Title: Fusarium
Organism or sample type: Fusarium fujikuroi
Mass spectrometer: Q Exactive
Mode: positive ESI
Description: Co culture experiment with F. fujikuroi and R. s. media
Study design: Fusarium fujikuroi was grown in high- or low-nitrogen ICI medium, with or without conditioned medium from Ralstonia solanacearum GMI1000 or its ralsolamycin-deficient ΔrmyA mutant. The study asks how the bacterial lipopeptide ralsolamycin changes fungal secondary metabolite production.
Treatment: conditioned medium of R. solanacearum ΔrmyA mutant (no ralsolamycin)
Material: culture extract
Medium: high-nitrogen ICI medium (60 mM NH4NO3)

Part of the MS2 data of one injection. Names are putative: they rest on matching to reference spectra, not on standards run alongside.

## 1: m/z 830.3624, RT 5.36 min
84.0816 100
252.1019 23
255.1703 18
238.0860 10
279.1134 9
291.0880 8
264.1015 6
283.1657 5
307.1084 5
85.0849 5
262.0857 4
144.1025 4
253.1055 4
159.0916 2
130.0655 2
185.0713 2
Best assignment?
Not annotated.

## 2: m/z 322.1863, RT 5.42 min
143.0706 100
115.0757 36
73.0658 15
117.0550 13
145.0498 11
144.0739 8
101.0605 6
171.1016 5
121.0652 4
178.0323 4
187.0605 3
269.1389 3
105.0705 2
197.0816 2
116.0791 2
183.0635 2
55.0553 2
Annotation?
C14H28NO7+; most likely C14H24O7 as [M+NH4]+. No structure assigned. (p = 0.92).
Fragment ions: m/z 73.0658 C4H9O+; m/z 101.0605 C5H9O2+; m/z 115.0757 C6H11O2+; m/z 117.0550 C5H9O3+; m/z 121.0652 C8H9O+; m/z 145.0498 C6H9O4+; m/z 171.1016 C9H15O3+

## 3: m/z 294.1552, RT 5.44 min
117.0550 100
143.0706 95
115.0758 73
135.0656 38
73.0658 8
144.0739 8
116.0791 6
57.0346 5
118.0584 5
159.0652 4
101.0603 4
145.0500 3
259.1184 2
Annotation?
C12H24NO7+; most likely C12H20O7 as [M+NH4]+. No structure assigned. (p = 0.92).
Fragment ions: m/z 57.0346 C3H5O+; m/z 73.0658 C4H9O+; m/z 115.0758 C6H11O2+; m/z 117.0550 C5H9O3+; m/z 135.0656 C5H11O4+; m/z 159.0652 C7H11O4+

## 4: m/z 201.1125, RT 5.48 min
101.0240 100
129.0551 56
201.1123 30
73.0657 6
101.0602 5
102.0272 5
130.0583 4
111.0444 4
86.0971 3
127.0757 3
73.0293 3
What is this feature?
The ion is C10H17O4+. (p = 0.94).
Fragment ions: m/z 73.0657 C4H9O+; m/z 101.0240 C4H5O3+; m/z 101.0602 C5H9O2+; m/z 129.0551 C6H9O3+ loss of C4H8O; m/z 201.1123 precursor

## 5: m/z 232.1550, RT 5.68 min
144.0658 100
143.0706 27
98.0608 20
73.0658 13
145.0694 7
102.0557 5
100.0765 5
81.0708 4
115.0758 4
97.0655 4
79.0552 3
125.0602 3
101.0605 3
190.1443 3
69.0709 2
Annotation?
The ion is C11H22NO4+. (p = 0.91).
Fragment ions: m/z 73.0658 C4H9O+; m/z 81.0708 C6H9+; m/z 98.0608 C5H8NO+; m/z 100.0765 C5H10NO+; m/z 102.0557 C4H8NO2+; m/z 144.0658 C6H10NO3+ loss of C5H12O

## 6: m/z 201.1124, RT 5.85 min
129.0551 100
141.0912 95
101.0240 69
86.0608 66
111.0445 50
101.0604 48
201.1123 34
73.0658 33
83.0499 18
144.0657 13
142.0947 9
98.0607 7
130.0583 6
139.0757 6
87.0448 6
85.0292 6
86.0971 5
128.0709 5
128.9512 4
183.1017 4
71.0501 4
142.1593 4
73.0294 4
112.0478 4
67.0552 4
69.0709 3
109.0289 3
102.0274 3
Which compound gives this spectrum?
The ion is C10H17O4+. (p = 0.94).
Fragment ions: m/z 71.0501 C4H7O+; m/z 73.0658 C4H9O+; m/z 83.0499 C5H7O+; m/z 85.0292 C4H5O2+; m/z 87.0448 C4H7O2+; m/z 101.0240 C4H5O3+; m/z 101.0604 C5H9O2+; m/z 111.0445 C6H7O2+ loss of C4H10O2; m/z 129.0551 C6H9O3+ loss of C4H8O; m/z 139.0757 C8H11O2+ loss of C2H6O2; m/z 141.0912 C8H13O2+ loss of C2H4O2; m/z 183.1017 C10H15O3+ loss of H2O; m/z 201.1123 precursor

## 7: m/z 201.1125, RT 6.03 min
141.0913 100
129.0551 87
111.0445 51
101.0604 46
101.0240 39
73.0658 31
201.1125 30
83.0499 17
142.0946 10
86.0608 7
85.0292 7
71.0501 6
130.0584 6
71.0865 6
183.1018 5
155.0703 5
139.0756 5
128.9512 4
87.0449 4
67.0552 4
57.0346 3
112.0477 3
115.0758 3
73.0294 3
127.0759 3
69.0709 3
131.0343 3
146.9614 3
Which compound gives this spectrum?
The ion is C10H17O4+. (p = 0.97).
Fragment ions: m/z 71.0501 C4H7O+; m/z 71.0865 C5H11+; m/z 73.0658 C4H9O+; m/z 83.0499 C5H7O+; m/z 85.0292 C4H5O2+; m/z 87.0449 C4H7O2+; m/z 101.0240 C4H5O3+; m/z 101.0604 C5H9O2+; m/z 111.0445 C6H7O2+ loss of C4H10O2; m/z 129.0551 C6H9O3+ loss of C4H8O; m/z 139.0756 C8H11O2+ loss of C2H6O2; m/z 141.0913 C8H13O2+ loss of C2H4O2; m/z 155.0703 C8H11O3+ loss of C2H6O; m/z 183.1018 C10H15O3+ loss of H2O; m/z 201.1125 precursor

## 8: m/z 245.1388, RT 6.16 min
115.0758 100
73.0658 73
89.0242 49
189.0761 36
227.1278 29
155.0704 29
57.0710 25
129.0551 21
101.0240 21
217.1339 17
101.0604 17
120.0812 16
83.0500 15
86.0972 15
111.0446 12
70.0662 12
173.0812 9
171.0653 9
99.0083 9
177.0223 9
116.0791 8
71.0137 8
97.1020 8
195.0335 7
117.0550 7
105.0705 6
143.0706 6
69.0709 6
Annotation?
Level 4: C12H21O5+.
Fragment ions: m/z 57.0710 C4H9+; m/z 69.0709 C5H9+; m/z 71.0137 C3H3O2+; m/z 73.0658 C4H9O+; m/z 83.0500 C5H7O+; m/z 89.0242 C3H5O3+; m/z 97.1020 C7H13+; m/z 99.0083 C4H3O3+; m/z 101.0240 C4H5O3+; m/z 101.0604 C5H9O2+; m/z 105.0705 C8H9+; m/z 111.0446 C6H7O2+; m/z 115.0758 C6H11O2+; m/z 117.0550 C5H9O3+; m/z 129.0551 C6H9O3+; m/z 155.0704 C8H11O3+ loss of C4H10O2; m/z 171.0653 C8H11O4+ loss of C4H10O; m/z 173.0812 C8H13O4+ loss of C4H8O; m/z 189.0761 C8H13O5+ loss of C4H8; m/z 227.1278 C12H19O4+ loss of H2O

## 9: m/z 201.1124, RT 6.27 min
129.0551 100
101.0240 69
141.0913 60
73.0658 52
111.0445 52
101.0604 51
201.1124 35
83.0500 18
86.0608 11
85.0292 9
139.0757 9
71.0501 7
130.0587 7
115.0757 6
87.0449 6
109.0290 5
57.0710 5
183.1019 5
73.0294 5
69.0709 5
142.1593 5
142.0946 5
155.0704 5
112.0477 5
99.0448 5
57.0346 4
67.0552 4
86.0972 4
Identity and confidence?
The ion is C10H17O4+. (p = 0.97).
Fragment ions: m/z 57.0346 C3H5O+; m/z 57.0710 C4H9+; m/z 67.0552 C5H7+; m/z 69.0709 C5H9+; m/z 71.0501 C4H7O+; m/z 73.0294 C3H5O2+; m/z 73.0658 C4H9O+; m/z 83.0500 C5H7O+; m/z 85.0292 C4H5O2+; m/z 87.0449 C4H7O2+; m/z 99.0448 C5H7O2+; m/z 101.0240 C4H5O3+; m/z 101.0604 C5H9O2+; m/z 109.0290 C6H5O2+ loss of C4H12O2; m/z 111.0445 C6H7O2+ loss of C4H10O2; m/z 115.0757 C6H11O2+ loss of C4H6O2; m/z 129.0551 C6H9O3+ loss of C4H8O; m/z 139.0757 C8H11O2+ loss of C2H6O2; m/z 141.0913 C8H13O2+ loss of C2H4O2; m/z 155.0704 C8H11O3+ loss of C2H6O; m/z 183.1019 C10H15O3+ loss of H2O; m/z 201.1124 precursor

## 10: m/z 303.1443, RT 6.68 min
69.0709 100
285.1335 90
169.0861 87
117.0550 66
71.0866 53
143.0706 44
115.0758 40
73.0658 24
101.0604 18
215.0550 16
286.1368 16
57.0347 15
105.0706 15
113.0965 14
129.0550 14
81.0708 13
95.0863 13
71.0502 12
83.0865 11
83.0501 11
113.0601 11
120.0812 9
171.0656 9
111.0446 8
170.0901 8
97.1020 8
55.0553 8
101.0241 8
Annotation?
C14H23O7+; most likely C14H22O7 as [M+H]+. No structure assigned. (p = 0.82).
Fragment ions: m/z 55.0553 C4H7+; m/z 57.0347 C3H5O+; m/z 69.0709 C5H9+; m/z 71.0502 C4H7O+; m/z 71.0866 C5H11+; m/z 73.0658 C4H9O+; m/z 81.0708 C6H9+; m/z 83.0501 C5H7O+; m/z 83.0865 C6H11+; m/z 95.0863 C7H11+; m/z 97.1020 C7H13+; m/z 101.0241 C4H5O3+; m/z 101.0604 C5H9O2+; m/z 105.0706 C8H9+; m/z 111.0446 C6H7O2+; m/z 113.0601 C6H9O2+; m/z 113.0965 C7H13O+; m/z 115.0758 C6H11O2+; m/z 117.0550 C5H9O3+; m/z 129.0550 C6H9O3+; m/z 169.0861 C9H13O3+; m/z 171.0656 C8H11O4+; m/z 215.0550 C9H11O6+ loss of C5H12O; m/z 285.1335 C14H21O6+ loss of H2O

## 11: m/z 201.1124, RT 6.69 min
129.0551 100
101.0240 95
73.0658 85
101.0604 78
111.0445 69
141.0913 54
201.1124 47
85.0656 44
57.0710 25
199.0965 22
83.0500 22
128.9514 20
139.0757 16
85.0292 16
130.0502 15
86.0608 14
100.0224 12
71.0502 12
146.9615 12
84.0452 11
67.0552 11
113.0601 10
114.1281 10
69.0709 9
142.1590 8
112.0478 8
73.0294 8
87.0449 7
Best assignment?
The ion is C10H17O4+. (p = 0.97).
Fragment ions: m/z 57.0710 C4H9+; m/z 67.0552 C5H7+; m/z 69.0709 C5H9+; m/z 71.0502 C4H7O+; m/z 73.0294 C3H5O2+; m/z 73.0658 C4H9O+; m/z 83.0500 C5H7O+; m/z 85.0292 C4H5O2+; m/z 85.0656 C5H9O+; m/z 87.0449 C4H7O2+; m/z 101.0240 C4H5O3+; m/z 101.0604 C5H9O2+; m/z 111.0445 C6H7O2+ loss of C4H10O2; m/z 113.0601 C6H9O2+ loss of C4H8O2; m/z 129.0551 C6H9O3+ loss of C4H8O; m/z 139.0757 C8H11O2+ loss of C2H6O2; m/z 141.0913 C8H13O2+ loss of C2H4O2; m/z 201.1124 precursor

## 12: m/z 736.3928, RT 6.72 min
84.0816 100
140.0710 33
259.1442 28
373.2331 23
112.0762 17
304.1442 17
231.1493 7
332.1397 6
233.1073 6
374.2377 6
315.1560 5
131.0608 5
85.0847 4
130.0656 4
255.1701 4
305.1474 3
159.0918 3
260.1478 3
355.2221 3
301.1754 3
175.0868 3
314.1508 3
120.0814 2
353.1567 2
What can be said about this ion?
No confident match or formula.

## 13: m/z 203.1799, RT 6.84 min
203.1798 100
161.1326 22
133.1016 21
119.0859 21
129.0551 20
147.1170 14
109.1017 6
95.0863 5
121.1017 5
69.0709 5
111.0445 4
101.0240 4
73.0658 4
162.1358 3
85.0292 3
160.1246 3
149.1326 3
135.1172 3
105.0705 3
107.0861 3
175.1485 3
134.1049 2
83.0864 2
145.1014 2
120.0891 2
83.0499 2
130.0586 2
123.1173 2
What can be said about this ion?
The ion is C15H23+. (p = 0.99).
Fragment ions: m/z 69.0709 C5H9+; m/z 83.0864 C6H11+; m/z 95.0863 C7H11+; m/z 105.0705 C8H9+ loss of C7H14; m/z 107.0861 C8H11+ loss of C7H12; m/z 109.1017 C8H13+ loss of C7H10; m/z 119.0859 C9H11+ loss of C6H12; m/z 121.1017 C9H13+ loss of C6H10; m/z 123.1173 C9H15+ loss of C6H8; m/z 133.1016 C10H13+ loss of C5H10; m/z 135.1172 C10H15+ loss of C5H8; m/z 145.1014 C11H13+ loss of C4H10; m/z 147.1170 C11H15+ loss of C4H8; m/z 149.1326 C11H17+ loss of C4H6; m/z 160.1246 C12H16+•; m/z 161.1326 C12H17+ loss of C3H6; m/z 175.1485 C13H19+ loss of C2H4; m/z 203.1798 precursor

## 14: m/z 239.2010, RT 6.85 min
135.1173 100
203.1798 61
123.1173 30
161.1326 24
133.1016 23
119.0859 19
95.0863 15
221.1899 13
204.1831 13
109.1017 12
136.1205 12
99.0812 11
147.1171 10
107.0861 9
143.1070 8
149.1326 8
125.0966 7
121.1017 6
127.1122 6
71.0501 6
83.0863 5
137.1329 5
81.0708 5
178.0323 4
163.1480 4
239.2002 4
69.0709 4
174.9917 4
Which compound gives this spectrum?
C15H27O2+; most likely C15H26O2 as [M+H]+. No structure assigned. (p = 0.75).
Chance of each structure for C15H26O2 [M+H]+: 0.22 Bisabolol oxide A, CC1=CCC(C2(C)CCC(O)C(C)(C)O2)CC1; 0.07 Bisabolol oxide B, CC1=CCC(C2(C)CCC(C(C)(C)O)O2)CC1; 0.05 Armillariol A, CC1=CCC(C(C)=CCC(O)C(C)(C)O)CC1; 0.66 not listed
Fragment ions: m/z 71.0501 C4H7O+; m/z 81.0708 C6H9+; m/z 83.0863 C6H11+; m/z 95.0863 C7H11+; m/z 99.0812 C6H11O+; m/z 107.0861 C8H11+; m/z 109.1017 C8H13+; m/z 119.0859 C9H11+; m/z 121.1017 C9H13+; m/z 123.1173 C9H15+; m/z 125.0966 C8H13O+; m/z 127.1122 C8H15O+; m/z 135.1173 C10H15+; m/z 137.1329 C10H17+; m/z 143.1070 C8H15O2+ loss of C7H12; m/z 149.1326 C11H17+ loss of C4H10O2; m/z 161.1326 C12H17+ loss of C3H10O2; m/z 163.1480 C12H19+ loss of C3H8O2; m/z 203.1798 C15H23+ loss of 2 H2O; m/z 221.1899 C15H25O+ loss of H2O; m/z 239.2002 precursor

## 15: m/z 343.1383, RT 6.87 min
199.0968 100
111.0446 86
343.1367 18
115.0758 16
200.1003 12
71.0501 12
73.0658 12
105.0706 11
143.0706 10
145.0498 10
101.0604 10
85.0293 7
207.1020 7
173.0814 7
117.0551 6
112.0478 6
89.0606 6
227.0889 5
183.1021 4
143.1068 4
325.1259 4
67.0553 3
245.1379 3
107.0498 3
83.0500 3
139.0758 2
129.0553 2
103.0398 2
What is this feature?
Tentative composition C16H23O8+. (p = 0.84).
Fragment ions: m/z 71.0501 C4H7O+; m/z 73.0658 C4H9O+; m/z 85.0293 C4H5O2+; m/z 89.0606 C4H9O2+; m/z 101.0604 C5H9O2+; m/z 105.0706 C8H9+; m/z 111.0446 C6H7O2+; m/z 115.0758 C6H11O2+; m/z 117.0551 C5H9O3+; m/z 145.0498 C6H9O4+; m/z 173.0814 C8H13O4+; m/z 199.0968 C10H15O4+; m/z 207.1020 C12H15O3+; m/z 343.1367 precursor

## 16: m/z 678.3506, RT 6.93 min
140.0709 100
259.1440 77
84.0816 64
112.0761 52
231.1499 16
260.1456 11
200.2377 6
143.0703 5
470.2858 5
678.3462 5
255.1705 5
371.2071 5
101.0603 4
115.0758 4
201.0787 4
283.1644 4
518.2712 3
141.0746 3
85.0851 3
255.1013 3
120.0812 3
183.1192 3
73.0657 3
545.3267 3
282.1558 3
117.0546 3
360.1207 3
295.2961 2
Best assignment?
No annotation.

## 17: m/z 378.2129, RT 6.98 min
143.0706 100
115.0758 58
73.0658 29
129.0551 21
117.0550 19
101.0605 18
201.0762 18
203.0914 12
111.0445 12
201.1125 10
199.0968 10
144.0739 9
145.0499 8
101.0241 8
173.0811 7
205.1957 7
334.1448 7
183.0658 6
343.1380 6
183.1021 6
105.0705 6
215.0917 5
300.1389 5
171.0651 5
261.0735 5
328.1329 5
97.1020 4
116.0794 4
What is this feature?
C17H32NO8+; most likely C17H28O8 as [M+NH4]+. No structure assigned. (p = 0.97).
Fragment ions: m/z 73.0658 C4H9O+; m/z 97.1020 C7H13+; m/z 101.0241 C4H5O3+; m/z 101.0605 C5H9O2+; m/z 105.0705 C8H9+; m/z 111.0445 C6H7O2+; m/z 115.0758 C6H11O2+; m/z 117.0550 C5H9O3+; m/z 129.0551 C6H9O3+; m/z 145.0499 C6H9O4+; m/z 171.0651 C8H11O4+; m/z 173.0811 C8H13O4+; m/z 183.0658 C9H11O4+; m/z 183.1021 C10H15O3+; m/z 199.0968 C10H15O4+; m/z 201.0762 C9H13O5+; m/z 201.1125 C10H17O4+; m/z 203.0914 C9H15O5+; m/z 205.1957 C15H25+; m/z 215.0917 C10H15O5+

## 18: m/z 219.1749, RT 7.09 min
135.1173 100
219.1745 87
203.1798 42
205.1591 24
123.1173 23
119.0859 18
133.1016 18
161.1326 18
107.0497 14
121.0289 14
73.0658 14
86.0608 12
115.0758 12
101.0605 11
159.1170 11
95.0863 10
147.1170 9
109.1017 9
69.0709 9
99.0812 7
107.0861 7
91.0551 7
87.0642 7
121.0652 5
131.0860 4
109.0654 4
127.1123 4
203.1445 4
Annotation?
The ion is C15H23O+. (p = 1.00).
Chance of each structure for C15H24O2 [M+H-H2O]+: 0.12 2,6-di-tert-butyl-4-methoxyphenol, COc1cc(C(C)(C)C)c(O)c(C(C)(C)C)c1; 0.10 3,5-Di-tert-butyl-4-hydroxybenzyl alcohol, CC(C)(C)c1cc(CO)cc(C(C)(C)C)c1O; 0.78 not listed
Fragment ions: m/z 69.0709 C5H9+; m/z 73.0658 C4H9O+; m/z 91.0551 C7H7+; m/z 95.0863 C7H11+; m/z 99.0812 C6H11O+; m/z 107.0497 C7H7O+; m/z 107.0861 C8H11+; m/z 109.1017 C8H13+; m/z 119.0859 C9H11+; m/z 121.0652 C8H9O+ loss of C7H14; m/z 123.1173 C9H15+ loss of C6H8O; m/z 131.0860 C10H11+ loss of C5H12O; m/z 133.1016 C10H13+ loss of C5H10O; m/z 135.1173 C10H15+ loss of C5H8O; m/z 147.1170 C11H15+ loss of C4H8O; m/z 159.1170 C12H15+ loss of C3H8O; m/z 161.1326 C12H17+ loss of C3H6O; m/z 205.1591 C14H21O+ loss of CH2; m/z 219.1745 precursor

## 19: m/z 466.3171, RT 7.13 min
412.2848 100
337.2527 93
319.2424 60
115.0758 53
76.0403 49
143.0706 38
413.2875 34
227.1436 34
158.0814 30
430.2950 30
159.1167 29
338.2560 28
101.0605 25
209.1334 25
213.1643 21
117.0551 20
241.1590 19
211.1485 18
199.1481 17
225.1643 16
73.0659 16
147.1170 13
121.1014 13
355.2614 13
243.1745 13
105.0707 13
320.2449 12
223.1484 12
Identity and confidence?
[M+H]+ of C26H43NO6. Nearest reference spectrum glycocholic acid, C1C(O)CCC2(C)C1CC(O)C1C2CC(O)C2(C)C(C(C)CCC(=O)NCC(=O)O)CCC12; the fit is partial, so an isomer is as likely. The isomer glycohyocholic acid (CC(CCC(=O)NCC(=O)O)C1CCC2C3C(O)C(O)C4CC(O)CCC4(C)C3CCC12C) fits about as well.
Fragment ions: m/z 76.0403 C2H6NO2+; m/z 105.0707 C8H9+; m/z 121.1014 C9H13+; m/z 147.1170 C11H15+; m/z 158.0814 C7H12NO3+; m/z 159.1167 C12H15+; m/z 199.1481 C15H19+; m/z 209.1334 C16H17+; m/z 211.1485 C16H19+; m/z 213.1643 C16H21+; m/z 223.1484 C17H19+; m/z 225.1643 C17H21+; m/z 227.1436 C16H19O+; m/z 319.2424 C24H31+; m/z 337.2527 C24H33O+; m/z 412.2848 C26H38NO3+ loss of 3 H2O; m/z 430.2950 C26H40NO4+ loss of 2 H2O

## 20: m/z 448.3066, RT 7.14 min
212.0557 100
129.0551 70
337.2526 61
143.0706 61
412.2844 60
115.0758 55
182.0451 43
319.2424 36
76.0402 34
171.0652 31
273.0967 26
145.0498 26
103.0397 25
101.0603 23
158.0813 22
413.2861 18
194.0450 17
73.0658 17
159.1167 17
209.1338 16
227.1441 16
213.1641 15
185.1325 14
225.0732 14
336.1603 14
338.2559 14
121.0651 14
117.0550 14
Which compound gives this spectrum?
The ion is C26H42NO5+. (p = 0.99).
Fragment ions: m/z 73.0658 C4H9O+; m/z 76.0402 C2H6NO2+; m/z 101.0603 C5H9O2+; m/z 103.0397 C4H7O3+; m/z 115.0758 C6H11O2+; m/z 117.0550 C5H9O3+; m/z 121.0651 C8H9O+; m/z 129.0551 C6H9O3+; m/z 145.0498 C6H9O4+; m/z 158.0813 C7H12NO3+; m/z 159.1167 C12H15+; m/z 171.0652 C8H11O4+; m/z 182.0451 C8H8NO4+; m/z 185.1325 C14H17+; m/z 194.0450 C9H8NO4+; m/z 209.1338 C16H17+; m/z 212.0557 C9H10NO5+; m/z 213.1641 C16H21+; m/z 227.1441 C16H19O+; m/z 319.2424 C24H31+; m/z 337.2526 C24H33O+; m/z 412.2844 C26H38NO3+ loss of 2 H2O

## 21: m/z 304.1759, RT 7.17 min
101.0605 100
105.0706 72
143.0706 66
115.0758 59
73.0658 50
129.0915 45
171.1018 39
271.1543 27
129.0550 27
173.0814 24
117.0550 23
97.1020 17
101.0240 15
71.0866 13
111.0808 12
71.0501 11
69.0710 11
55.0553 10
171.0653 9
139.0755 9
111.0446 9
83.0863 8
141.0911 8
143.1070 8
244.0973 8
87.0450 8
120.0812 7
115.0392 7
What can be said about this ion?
Level 4: C14H26NO6+.
Fragment ions: m/z 55.0553 C4H7+; m/z 69.0710 C5H9+; m/z 71.0501 C4H7O+; m/z 71.0866 C5H11+; m/z 73.0658 C4H9O+; m/z 83.0863 C6H11+; m/z 87.0450 C4H7O2+; m/z 97.1020 C7H13+; m/z 101.0240 C4H5O3+; m/z 101.0605 C5H9O2+; m/z 105.0706 C8H9+; m/z 111.0446 C6H7O2+; m/z 111.0808 C7H11O+; m/z 115.0392 C5H7O3+; m/z 115.0758 C6H11O2+; m/z 117.0550 C5H9O3+; m/z 129.0550 C6H9O3+; m/z 129.0915 C7H13O2+; m/z 139.0755 C8H11O2+; m/z 141.0911 C8H13O2+; m/z 143.1070 C8H15O2+; m/z 171.0653 C8H11O4+; m/z 171.1018 C9H15O3+; m/z 173.0814 C8H13O4+

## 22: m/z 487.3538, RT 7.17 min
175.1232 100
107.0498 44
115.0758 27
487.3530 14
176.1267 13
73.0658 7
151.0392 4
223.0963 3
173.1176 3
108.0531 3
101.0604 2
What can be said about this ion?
Unknown.
